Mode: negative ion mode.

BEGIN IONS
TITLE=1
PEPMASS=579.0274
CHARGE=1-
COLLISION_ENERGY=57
78.959 100 O3P-
402.995 25 C9H13N2O12P2- loss of C6H8O6
158.925 24
579.028 18 C15H21N2O18P2- precursor
323.029 11 C9H12N2O9P-
254.991 7 C6H8O9P-
96.970 6 H2O4P-
111.020 5 C4H3N2O2-
216.780 4
END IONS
Level 2: Uridine 5'-diphosphoglucuronic acid | C15H22N2O18P2 | [M-H]- | OC1C(C(=O)O)OC(OP(=O)(O)OP(=O)(O)OCC2OC(n3ccc(=O)[nH]c3=O)C(O)C2O)C(O)C1O Regioisomers cannot be ruled out by MS2. Eluted at 10.4 min.

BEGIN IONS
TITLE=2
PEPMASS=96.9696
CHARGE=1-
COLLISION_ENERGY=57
78.959 100 O3P- loss of H2O
96.970 12 H2O4P- precursor
END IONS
Ion formula H2O4P-; adduct and structure open. Possibly formed in the source. (p = 0.98). Eluted at 10.4 min.

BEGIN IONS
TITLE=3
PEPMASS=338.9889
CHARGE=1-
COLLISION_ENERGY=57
78.959 100 O3P-
96.970 42 H2O4P-
338.989 28 C6H13O12P2- precursor
241.012 12 C6H10O8P- loss of H3PO4
158.925 5
320.979 3
END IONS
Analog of Ribulose 1,5-bisphosphate (O=C(C(O)COP(=O)(O)O)C(O)COP(=O)(O)O); mass difference +30.0106, +CH2O. 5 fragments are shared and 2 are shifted. So [M-H]- of C6H14O12P2. Treat the relationship as a lead only. Eluted at 10.4 min.

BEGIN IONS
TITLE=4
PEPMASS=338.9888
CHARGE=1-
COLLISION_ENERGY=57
78.959 100 O3P-
96.970 66 H2O4P-
338.989 37 C6H13O12P2- precursor
241.012 15 C6H10O8P- loss of H3PO4
158.925 5
176.936 4
END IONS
C6H13O12P2-; most likely C6H14O12P2 as [M-H]-. No structure assigned. Class: Organooxygen compounds. (p = 0.99). Eluted at 10.5 min.
Chance of each structure for C6H14O12P2 [M-H]-: Fosfructose, O=P(O)(O)OCC1OC(O)(COP(=O)(O)O)C(O)C1O (0.30) | 1,6-di-O-phosphono-fructose, O=C(COP(=O)(O)O)C(O)C(O)C(O)COP(=O)(O)O (0.14) | Fructose 2,6-bisphosphate, O=P(O)(O)OCC1OC(CO)(OP(=O)(O)O)C(O)C1O (0.13) | something else (0.43)

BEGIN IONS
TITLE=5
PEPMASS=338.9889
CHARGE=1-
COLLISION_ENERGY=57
78.959 100 O3P-
96.970 66 H2O4P-
338.989 34 C6H13O12P2- precursor
241.012 13 C6H10O8P- loss of H3PO4
158.925 6
END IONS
C6H13O12P2-; most likely C6H14O12P2 as [M-H]-. No structure assigned. Class: Organooxygen compounds. (p = 0.99). Eluted at 10.6 min.
Chance of each structure for C6H14O12P2 [M-H]-: Fosfructose, O=P(O)(O)OCC1OC(O)(COP(=O)(O)O)C(O)C1O (0.30) | 1,6-di-O-phosphono-fructose, O=C(COP(=O)(O)O)C(O)C(O)C(O)COP(=O)(O)O (0.14) | Fructose 2,6-bisphosphate, O=P(O)(O)OCC1OC(CO)(OP(=O)(O)O)C(O)C1O (0.13) | something else (0.43)

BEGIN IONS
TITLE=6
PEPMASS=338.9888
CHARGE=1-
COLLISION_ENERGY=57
78.959 100 O3P-
96.970 56 H2O4P-
338.988 26 C6H13O12P2- precursor
241.012 11 C6H10O8P- loss of H3PO4
158.926 4
END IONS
C6H13O12P2-; most likely C6H14O12P2 as [M-H]-. No structure assigned. Class: Organooxygen compounds. (p = 0.98). Eluted at 10.7 min.
Chance of each structure for C6H14O12P2 [M-H]-: Fosfructose, O=P(O)(O)OCC1OC(O)(COP(=O)(O)O)C(O)C1O (0.30) | 1,6-di-O-phosphono-fructose, O=C(COP(=O)(O)O)C(O)C(O)C(O)COP(=O)(O)O (0.14) | Fructose 2,6-bisphosphate, O=P(O)(O)OCC1OC(CO)(OP(=O)(O)O)C(O)C1O (0.13) | something else (0.43)

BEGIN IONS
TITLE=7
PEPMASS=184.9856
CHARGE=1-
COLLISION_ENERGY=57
78.959 100 O3P- loss of C3H6O4
96.970 85 H2O4P- loss of C3H4O3
184.986 11 C3H6O7P- precursor
END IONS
C3H6O7P-; most likely C3H7O7P as [M-H]-. No structure assigned. (p = 0.99). Eluted at 10.7 min.
Chance of each structure for C3H7O7P [M-H]-: 2-phosphoglyceric acid, O=C(O)C(CO)OP(=O)(O)O (0.18) | 3-phosphoglyceric acid, O=C(O)C(O)COP(=O)(O)O (0.18) | phosphono 2,3-dihydroxypropanoate, O=C(OP(=O)(O)O)C(O)CO (0.10) | something else (0.54)

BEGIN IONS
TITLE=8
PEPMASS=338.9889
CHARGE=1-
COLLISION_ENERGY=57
78.959 100 O3P-
96.970 57 H2O4P-
338.988 19 C6H13O12P2- precursor
241.012 8 C6H10O8P- loss of H3PO4
158.926 4
END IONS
C6H13O12P2-; most likely C6H14O12P2 as [M-H]-. No structure assigned. Class: Organooxygen compounds. (p = 0.99). Eluted at 10.7 min.
Chance of each structure for C6H14O12P2 [M-H]-: Fosfructose, O=P(O)(O)OCC1OC(O)(COP(=O)(O)O)C(O)C1O (0.30) | 1,6-di-O-phosphono-fructose, O=C(COP(=O)(O)O)C(O)C(O)C(O)COP(=O)(O)O (0.14) | Fructose 2,6-bisphosphate, O=P(O)(O)OCC1OC(CO)(OP(=O)(O)O)C(O)C1O (0.13) | something else (0.43)

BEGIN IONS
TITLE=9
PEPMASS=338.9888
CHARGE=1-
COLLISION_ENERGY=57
78.959 100 O3P-
96.970 67 H2O4P-
338.989 29 C6H13O12P2- precursor
241.012 14 C6H10O8P- loss of H3PO4
158.925 4
176.935 3
END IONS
C6H13O12P2-; most likely C6H14O12P2 as [M-H]-. No structure assigned. Class: Organooxygen compounds. (p = 0.99). Eluted at 10.8 min.
Chance of each structure for C6H14O12P2 [M-H]-: Fosfructose, O=P(O)(O)OCC1OC(O)(COP(=O)(O)O)C(O)C1O (0.30) | 1,6-di-O-phosphono-fructose, O=C(COP(=O)(O)O)C(O)C(O)C(O)COP(=O)(O)O (0.14) | Fructose 2,6-bisphosphate, O=P(O)(O)OCC1OC(CO)(OP(=O)(O)O)C(O)C1O (0.13) | something else (0.43)

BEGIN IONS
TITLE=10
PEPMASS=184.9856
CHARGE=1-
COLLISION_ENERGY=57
78.959 100 O3P- loss of C3H6O4
96.970 80 H2O4P- loss of C3H4O3
184.985 11 C3H6O7P- precursor
END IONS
C3H6O7P-; most likely C3H7O7P as [M-H]-. No structure assigned. (p = 0.97). Eluted at 10.8 min.
Chance of each structure for C3H7O7P [M-H]-: 3-phosphoglyceric acid, O=C(O)C(O)COP(=O)(O)O (0.14) | 2-phosphoglyceric acid, O=C(O)C(CO)OP(=O)(O)O (0.10) | phosphono 2,3-dihydroxypropanoate, O=C(OP(=O)(O)O)C(O)CO (0.03) | something else (0.73)

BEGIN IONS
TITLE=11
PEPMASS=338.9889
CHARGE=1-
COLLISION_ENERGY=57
78.959 100 O3P-
96.970 59 H2O4P-
338.988 29 C6H13O12P2- precursor
241.012 13 C6H10O8P- loss of H3PO4
158.925 4
END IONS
C6H13O12P2-; most likely C6H14O12P2 as [M-H]-. No structure assigned. (p = 0.98). Eluted at 10.9 min.
Chance of each structure for C6H14O12P2 [M-H]-: Fosfructose, O=P(O)(O)OCC1OC(O)(COP(=O)(O)O)C(O)C1O (0.30) | 1,6-di-O-phosphono-fructose, O=C(COP(=O)(O)O)C(O)C(O)C(O)COP(=O)(O)O (0.14) | Fructose 2,6-bisphosphate, O=P(O)(O)OCC1OC(CO)(OP(=O)(O)O)C(O)C1O (0.13) | something else (0.43)

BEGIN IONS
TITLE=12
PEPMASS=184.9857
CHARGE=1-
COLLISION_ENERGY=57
78.959 100 O3P- loss of C3H6O4
96.970 68 H2O4P- loss of C3H4O3
184.986 9 C3H6O7P- precursor
END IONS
C3H6O7P-; most likely C3H7O7P as [M-H]-. No structure assigned. (p = 0.97). Eluted at 10.9 min.
Chance of each structure for C3H7O7P [M-H]-: 3-phosphoglyceric acid, O=C(O)C(O)COP(=O)(O)O (0.38) | 2-phosphoglyceric acid, O=C(O)C(CO)OP(=O)(O)O (0.22) | phosphono 2,3-dihydroxypropanoate, O=C(OP(=O)(O)O)C(O)CO (0.06) | something else (0.34)

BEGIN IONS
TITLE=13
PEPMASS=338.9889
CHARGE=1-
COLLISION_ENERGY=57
78.959 100 O3P-
96.970 78 H2O4P-
338.989 27 C6H13O12P2- precursor
241.012 13 C6H10O8P- loss of H3PO4
176.935 4
168.991 4
150.980 3
END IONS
C6H13O12P2-; most likely C6H14O12P2 as [M-H]-. No structure assigned. Class: Organooxygen compounds. (p = 0.99). Eluted at 10.9 min.
Chance of each structure for C6H14O12P2 [M-H]-: Fosfructose, O=P(O)(O)OCC1OC(O)(COP(=O)(O)O)C(O)C1O (0.30) | 1,6-di-O-phosphono-fructose, O=C(COP(=O)(O)O)C(O)C(O)C(O)COP(=O)(O)O (0.14) | Fructose 2,6-bisphosphate, O=P(O)(O)OCC1OC(CO)(OP(=O)(O)O)C(O)C1O (0.13) | something else (0.43)

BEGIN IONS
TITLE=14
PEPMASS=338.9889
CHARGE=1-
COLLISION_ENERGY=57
78.959 100 O3P-
96.970 66 H2O4P-
338.989 30 C6H13O12P2- precursor
241.012 11 C6H10O8P- loss of H3PO4
158.925 4
138.980 4
END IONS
C6H13O12P2-; most likely C6H14O12P2 as [M-H]-. No structure assigned. Class: Organooxygen compounds. (p = 0.98). Eluted at 11.0 min.
Chance of each structure for C6H14O12P2 [M-H]-: Fosfructose, O=P(O)(O)OCC1OC(O)(COP(=O)(O)O)C(O)C1O (0.30) | 1,6-di-O-phosphono-fructose, O=C(COP(=O)(O)O)C(O)C(O)C(O)COP(=O)(O)O (0.14) | Fructose 2,6-bisphosphate, O=P(O)(O)OCC1OC(CO)(OP(=O)(O)O)C(O)C1O (0.13) | something else (0.43)

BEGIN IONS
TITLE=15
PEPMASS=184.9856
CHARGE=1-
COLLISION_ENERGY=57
78.959 100 O3P- loss of C3H6O4
96.970 65 H2O4P- loss of C3H4O3
184.986 8 C3H6O7P- precursor
END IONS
C3H6O7P-; most likely C3H7O7P as [M-H]-. No structure assigned. (p = 0.99). Eluted at 11.1 min.
Chance of each structure for C3H7O7P [M-H]-: 3-phosphoglyceric acid, O=C(O)C(O)COP(=O)(O)O (0.30) | 2-phosphoglyceric acid, O=C(O)C(CO)OP(=O)(O)O (0.25) | phosphono 2,3-dihydroxypropanoate, O=C(OP(=O)(O)O)C(O)CO (0.07) | something else (0.38)

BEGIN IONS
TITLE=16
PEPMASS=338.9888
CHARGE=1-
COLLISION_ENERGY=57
78.959 100 O3P-
96.970 60 H2O4P-
338.989 19 C6H13O12P2- precursor
241.012 9 C6H10O8P- loss of H3PO4
158.925 5
302.697 4
176.936 3
END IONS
C6H13O12P2-; most likely C6H14O12P2 as [M-H]-. No structure assigned. Class: Organooxygen compounds. (p = 0.97). Eluted at 11.1 min.
Chance of each structure for C6H14O12P2 [M-H]-: Fosfructose, O=P(O)(O)OCC1OC(O)(COP(=O)(O)O)C(O)C1O (0.30) | 1,6-di-O-phosphono-fructose, O=C(COP(=O)(O)O)C(O)C(O)C(O)COP(=O)(O)O (0.14) | Fructose 2,6-bisphosphate, O=P(O)(O)OCC1OC(CO)(OP(=O)(O)O)C(O)C1O (0.13) | something else (0.43)

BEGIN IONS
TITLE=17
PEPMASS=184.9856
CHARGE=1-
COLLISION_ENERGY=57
78.959 100 O3P- loss of C3H6O4
96.970 74 H2O4P- loss of C3H4O3
184.985 8 C3H6O7P- precursor
END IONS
C3H6O7P-; most likely C3H7O7P as [M-H]-. No structure assigned. (p = 0.97). Eluted at 11.1 min.
Chance of each structure for C3H7O7P [M-H]-: 3-phosphoglyceric acid, O=C(O)C(O)COP(=O)(O)O (0.21) | 2-phosphoglyceric acid, O=C(O)C(CO)OP(=O)(O)O (0.13) | something else (0.66)

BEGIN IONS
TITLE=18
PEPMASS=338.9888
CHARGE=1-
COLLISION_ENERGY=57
78.959 100 O3P-
96.970 71 H2O4P-
338.989 21 C6H13O12P2- precursor
241.012 8 C6H10O8P- loss of H3PO4
102.948 5
176.935 4
158.925 3
END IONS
C6H13O12P2-; most likely C6H14O12P2 as [M-H]-. No structure assigned. Class: Organooxygen compounds. (p = 0.98). Eluted at 11.1 min.
Chance of each structure for C6H14O12P2 [M-H]-: Fosfructose, O=P(O)(O)OCC1OC(O)(COP(=O)(O)O)C(O)C1O (0.30) | 1,6-di-O-phosphono-fructose, O=C(COP(=O)(O)O)C(O)C(O)C(O)COP(=O)(O)O (0.14) | Fructose 2,6-bisphosphate, O=P(O)(O)OCC1OC(CO)(OP(=O)(O)O)C(O)C1O (0.13) | something else (0.43)

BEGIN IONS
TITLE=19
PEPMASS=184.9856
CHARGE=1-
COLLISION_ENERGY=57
78.959 100 O3P- loss of C3H6O4
96.970 65 H2O4P- loss of C3H4O3
184.986 6 C3H6O7P- precursor
END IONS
C3H6O7P-; most likely C3H7O7P as [M-H]-. No structure assigned. (p = 0.99). Eluted at 11.2 min.
Chance of each structure for C3H7O7P [M-H]-: 3-phosphoglyceric acid, O=C(O)C(O)COP(=O)(O)O (0.30) | 2-phosphoglyceric acid, O=C(O)C(CO)OP(=O)(O)O (0.25) | phosphono 2,3-dihydroxypropanoate, O=C(OP(=O)(O)O)C(O)CO (0.07) | something else (0.38)

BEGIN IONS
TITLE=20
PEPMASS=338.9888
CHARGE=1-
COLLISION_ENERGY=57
78.959 100 O3P-
96.970 85 H2O4P-
338.990 37 C6H13O12P2- precursor
241.012 18 C6H10O8P- loss of H3PO4
158.926 6
102.949 5
146.938 4
168.991 4 C3H6O6P- loss of C3H7O6P
83.916 4
176.935 4
END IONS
C6H13O12P2-; most likely C6H14O12P2 as [M-H]-. No structure assigned. (p = 0.98). Eluted at 11.2 min.
Chance of each structure for C6H14O12P2 [M-H]-: Fosfructose, O=P(O)(O)OCC1OC(O)(COP(=O)(O)O)C(O)C1O (0.30) | 1,6-di-O-phosphono-fructose, O=C(COP(=O)(O)O)C(O)C(O)C(O)COP(=O)(O)O (0.14) | Fructose 2,6-bisphosphate, O=P(O)(O)OCC1OC(CO)(OP(=O)(O)O)C(O)C1O (0.13) | something else (0.43)

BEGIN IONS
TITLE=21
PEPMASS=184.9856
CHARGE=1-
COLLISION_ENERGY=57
78.959 100 O3P- loss of C3H6O4
96.970 75 H2O4P- loss of C3H4O3
184.986 12 C3H6O7P- precursor
END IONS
C3H6O7P-; most likely C3H7O7P as [M-H]-. No structure assigned. (p = 0.95). Eluted at 11.3 min.
Chance of each structure for C3H7O7P [M-H]-: 3-phosphoglyceric acid, O=C(O)C(O)COP(=O)(O)O (0.38) | 2-phosphoglyceric acid, O=C(O)C(CO)OP(=O)(O)O (0.20) | phosphono 2,3-dihydroxypropanoate, O=C(OP(=O)(O)O)C(O)CO (0.06) | something else (0.36)

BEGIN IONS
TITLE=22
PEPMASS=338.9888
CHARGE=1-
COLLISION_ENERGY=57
78.959 100 O3P-
96.970 66 H2O4P-
338.989 23 C6H13O12P2- precursor
241.011 10 C6H10O8P- loss of H3PO4
150.981 4 C3H4O5P- loss of C3H9O7P
158.926 4
223.109 4
END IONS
C6H13O12P2-; most likely C6H14O12P2 as [M-H]-. No structure assigned. Class: Organooxygen compounds. (p = 0.98). Eluted at 11.3 min.
Chance of each structure for C6H14O12P2 [M-H]-: Fosfructose, O=P(O)(O)OCC1OC(O)(COP(=O)(O)O)C(O)C1O (0.30) | 1,6-di-O-phosphono-fructose, O=C(COP(=O)(O)O)C(O)C(O)C(O)COP(=O)(O)O (0.14) | Fructose 2,6-bisphosphate, O=P(O)(O)OCC1OC(CO)(OP(=O)(O)O)C(O)C1O (0.13) | something else (0.43)

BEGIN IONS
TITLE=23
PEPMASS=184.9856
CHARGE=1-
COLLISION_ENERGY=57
78.959 100 O3P- loss of C3H6O4
96.970 64 H2O4P- loss of C3H4O3
184.986 12 C3H6O7P- precursor
156.954 3
END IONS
C3H6O7P-; most likely C3H7O7P as [M-H]-. No structure assigned. (p = 0.99). Eluted at 11.3 min.
Chance of each structure for C3H7O7P [M-H]-: 3-phosphoglyceric acid, O=C(O)C(O)COP(=O)(O)O (0.30) | 2-phosphoglyceric acid, O=C(O)C(CO)OP(=O)(O)O (0.25) | phosphono 2,3-dihydroxypropanoate, O=C(OP(=O)(O)O)C(O)CO (0.07) | something else (0.38)

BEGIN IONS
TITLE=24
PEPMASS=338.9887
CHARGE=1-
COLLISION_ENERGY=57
78.959 100 O3P-
96.970 72 H2O4P-
338.988 27 C6H13O12P2- precursor
241.011 11 C6H10O8P- loss of H3PO4
158.926 5
146.940 5
176.936 4
262.866 4
114.999 4
END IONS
C6H13O12P2-; most likely C6H14O12P2 as [M-H]-. No structure assigned. Class: Organooxygen compounds. (p = 0.98). Eluted at 11.4 min.
Chance of each structure for C6H14O12P2 [M-H]-: Fosfructose, O=P(O)(O)OCC1OC(O)(COP(=O)(O)O)C(O)C1O (0.30) | 1,6-di-O-phosphono-fructose, O=C(COP(=O)(O)O)C(O)C(O)C(O)COP(=O)(O)O (0.14) | Fructose 2,6-bisphosphate, O=P(O)(O)OCC1OC(CO)(OP(=O)(O)O)C(O)C1O (0.13) | something else (0.43)

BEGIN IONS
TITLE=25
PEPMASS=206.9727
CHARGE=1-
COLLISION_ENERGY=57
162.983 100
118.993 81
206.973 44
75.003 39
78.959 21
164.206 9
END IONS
Unknown. Eluted at 11.4 min.

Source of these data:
Sample origin: Homo sapiens; Rickettsia parkeri
Instrument: Thermo Q Exactive HF hybrid Orbitrap
This injection: time: 4 days; material: A549 cells; strain: A549; treatment: Rickettsia parkeri infection; genotype: Rickettsia parkeri & human
Title: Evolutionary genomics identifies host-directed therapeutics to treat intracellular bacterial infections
